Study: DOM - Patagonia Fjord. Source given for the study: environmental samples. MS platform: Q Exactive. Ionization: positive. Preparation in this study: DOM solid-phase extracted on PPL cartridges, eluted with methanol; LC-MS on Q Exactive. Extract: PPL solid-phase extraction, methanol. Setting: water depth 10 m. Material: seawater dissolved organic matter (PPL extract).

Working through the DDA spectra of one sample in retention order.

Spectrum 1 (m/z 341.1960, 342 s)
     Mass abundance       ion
 111.0805       999 C7H11O+
 125.0962       312
  99.0441       178 C5H7O2+
 341.1928       154 precursor
 199.0964       103 C10H15O4+ (loss of C8H14O2)
 109.0649        92  C7H9O+
  85.0649        82  C5H9O+
 107.0856        80  C8H11+
  95.0492        79  C6H7O+
 127.0754        78 C7H11O2+
 305.2112        78
  93.0700        77   C7H9+
 305.1746        75 C18H25O4+ (loss of 2 H2O)
 173.0809        74 C8H13O4+ (loss of C10H16O2)
 123.0804        70
 177.1275        65 C12H17O+ (loss of C6H12O5)
 149.0962        64
 193.1223        64 C12H17O2+ (loss of C6H12O4)
  97.0649        58  C6H9O+
 323.1846        58 C18H27O5+ (loss of H2O)
 135.0804        58
  95.0856        57  C7H11+
Ion formula C18H29O6+; adduct and structure open. This ion alone may not settle the call.

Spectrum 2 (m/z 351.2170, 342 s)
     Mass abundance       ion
  99.0441       999 C5H7O2+
 109.0649       582  C7H9O+
 315.1960       523 C20H27O3+ (loss of 2 H2O)
 205.1224       457 C13H17O2+ (loss of C7H14O3)
 123.0805       456
 145.1012       422 C11H13+
  93.0700       421   C7H9+
 333.2065       419 C20H29O4+ (loss of H2O)
  85.0649       407  C5H9O+
 135.0805       396
 149.0962       375
 159.1169       349 C12H15+ (loss of C8H16O5)
 107.0856       335  C8H11+
 333.1689       329
 125.0961       324
  95.0492       318  C6H7O+
 133.1011       296
 119.0856       290  C9H11+
 187.1117       290 C13H15O+ (loss of C7H16O4)
  95.0856       287  C7H11+
 297.1852       286 C20H25O2+ (loss of 3 H2O)
 127.0753       285 C7H11O2+
Ion formula C20H31O5+; adduct and structure open.

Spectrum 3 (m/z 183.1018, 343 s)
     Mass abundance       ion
  99.0440       999 C5H7O2+ (loss of C5H8O)
 183.1015       430 precursor
 123.0804       356
 155.1066       213 C9H15O2+ (loss of CO)
 165.0910       206 C10H13O2+ (loss of H2O)
 127.0753       189 C7H11O2+ (loss of C3H4O)
 109.0648       160 C7H9O+ (loss of C3H6O2)
  95.0855       159 C7H11+ (loss of C3H4O3)
 137.0960       153 C9H13O+ (loss of CH2O2)
 141.0909       136 C8H13O2+ (loss of C2H2O)
 125.0597       133 C7H9O2+ (loss of C3H6O)
  81.0700        79 C6H9+ (loss of C4H6O3)
  97.0648        70 C6H9O+ (loss of C4H6O2)
  93.0699        67 C7H9+ (loss of C3H6O3)
 151.0754        66 C9H11O2+ (loss of CH4O)
 119.0855        63 C9H11+ (loss of CH2O2 + H2O)
 147.0804        63 C10H11O+ (loss of 2 H2O)
 109.1012        57 C8H13+ (loss of C2H2O3)
  95.0491        51 C6H7O+ (loss of C4H8O2)
 127.0389        40
 105.0699        28
  85.0649        26
Ion formula C10H15O3+; adduct and structure open.

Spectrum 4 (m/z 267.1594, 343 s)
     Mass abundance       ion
 249.1484       999 C15H21O3+ (loss of H2O)
 209.1172       941 C12H17O3+ (loss of C3H6O)
  99.0440       928 C5H7O2+ (loss of C10H16O2)
 267.1577       730 precursor
 191.1065       666 C12H15O2+ (loss of C3H8O2)
 231.1380       567 C15H19O2+ (loss of 2 H2O)
 189.1273       504 C13H17O+ (loss of C2H6O3)
 123.0804       486
 207.1379       385 C13H19O2+ (loss of C2H4O2)
 149.0961       382
 121.1011       380
 167.1066       377 C10H15O2+ (loss of C5H8O2)
 109.0648       357 C7H9O+ (loss of C8H14O3)
 171.1167       339 C13H15+ (loss of C2H8O4)
 101.0597       311 C5H9O2+ (loss of C10H14O2)
 145.1011       306 C11H13+ (loss of C4H10O4)
  85.0649       290 C5H9O+ (loss of C10H14O3)
  93.0699       282 C7H9+ (loss of C8H14O4)
 135.0803       280
 107.0855       276 C8H11+ (loss of C7H12O4)
  95.0855       270 C7H11+ (loss of C8H12O4)
 173.0961       269 C12H13O+ (loss of C3H10O3)
Ion formula C15H23O4+; adduct and structure open.

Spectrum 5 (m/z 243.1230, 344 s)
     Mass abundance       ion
 183.1015       999 C10H15O3+ (loss of C2H4O2)
 193.0859       190 C11H13O3+ (loss of CH6O2)
 151.0754       186 C9H11O2+ (loss of C3H8O3)
 165.0910       130 C10H13O2+ (loss of C2H6O3)
 225.1481       112
 123.0804       110
 111.0804        97 C7H11O+ (loss of C5H8O4)
 225.1127        93 C12H17O4+ (loss of H2O)
 207.1379        89
 101.0597        69 C5H9O2+ (loss of C7H10O3)
 139.0753        65 C8H11O2+ (loss of C4H8O3)
  95.0855        60 C7H11+ (loss of C5H8O5)
 179.1430        52
 155.1066        46 C9H15O2+ (loss of C3H4O3)
 137.0960        44 C9H13O+ (loss of C3H6O4)
 197.1170        41 C11H17O3+ (loss of CH2O2)
 147.0804        39
 119.0855        34
  99.0440        33
 127.0753        31 C7H11O2+ (loss of C5H8O3)
 243.1225        29 precursor
 129.0546        28 C6H9O3+ (loss of C6H10O2)
Level 3: related to the [M+H]+ ion of Papyracillic acid A, C=C1C(C)C(C)(O)OC12OC(=O)C=C2OC, with +CH4 (+16.0313 Da). 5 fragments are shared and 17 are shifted. Ion C12H19O5+, neutral C12H18O5. Treat the relationship as a lead only.

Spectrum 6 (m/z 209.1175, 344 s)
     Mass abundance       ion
 191.1065       999 C12H15O2+ (loss of H2O)
 109.0648       707 C7H9O+ (loss of C5H8O2)
 145.1011       704 C11H13+ (loss of CH2O2 + H2O)
 163.1117       641 C11H15O+ (loss of CH2O2)
 105.0699       172 C8H9+ (loss of C4H8O3)
 147.1167       150 C11H15+ (loss of CH2O3)
 149.0961       116
 107.0855       108 C8H11+ (loss of C4H6O3)
  99.0440       107 C5H7O2+ (loss of C7H10O)
 119.0855       102 C9H11+ (loss of C3H6O3)
 151.0753        97 C9H11O2+ (loss of C3H6O)
 135.1167        96 C10H15+ (loss of C2H2O3)
 209.1170        89 precursor
 173.0961        87 C12H13O+ (loss of 2 H2O)
  93.0699        80 C7H9+ (loss of C5H8O3)
  83.0493        72 C5H7O+ (loss of C7H10O2)
  81.0700        67 C6H9+ (loss of C6H8O3)
 121.1011        62
  95.0491        43 C6H7O+ (loss of C6H10O2)
 131.0855        40 C10H11+ (loss of C2H6O3)
 149.0597        39
 123.0804        35
Ion formula C12H17O3+; adduct and structure open. Possibly an in-source product of 4.

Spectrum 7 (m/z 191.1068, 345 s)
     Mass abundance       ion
 109.0648       999 C7H9O+ (loss of C5H6O)
 145.1012       866 C11H13+ (loss of CH2O2)
 191.1069       831 precursor
 105.0699       252 C8H9+ (loss of C4H6O2)
 173.0961       171 C12H13O+ (loss of H2O)
 149.0961       147
 163.1117       138 C11H15O+ (loss of CO)
 119.0855       131 C9H11+ (loss of C3H4O2)
 147.1167       130 C11H15+ (loss of CO2)
 131.0855       129 C10H11+ (loss of C2H4O2)
  83.0493        80 C5H7O+ (loss of C7H8O)
 121.0648        76 C8H9O+ (loss of C4H6O)
  91.0542        66 C7H7+ (loss of C5H8O2)
 107.0855        65 C8H11+ (loss of C4H4O2)
  95.0492        63 C6H7O+ (loss of C6H8O)
 117.0698        62 C9H9+ (loss of C3H6O2)
  93.0699        58 C7H9+ (loss of C5H6O2)
 133.1010        56
 121.1011        53
 163.0753        50 C10H11O2+ (loss of C2H4)
 135.0804        49
 149.0599        48 C9H9O2+ (loss of C3H6)
Ion formula C12H15O2+; adduct and structure open.

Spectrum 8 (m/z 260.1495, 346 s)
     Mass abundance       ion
 183.1016       999 C10H15O3+ (loss of C2H7NO2)
 243.1228       283 C12H19O5+ (loss of NH3)
 225.1482       151
 225.1127       143 C12H17O4+ (loss of H2O + NH3)
 193.0859       127 C11H13O3+ (loss of CH9NO2)
 151.0754        79 C9H11O2+ (loss of C3H11NO3)
 165.0911        66 C10H13O2+ (loss of C2H9NO3)
 207.1381        58
 123.0804        46
  95.0855        31
 101.0597        23
 155.1067        23
 197.1172        22
  99.0441        21
Likely formula C12H18O5 ([M+NH4]+, ion C12H22NO5+).
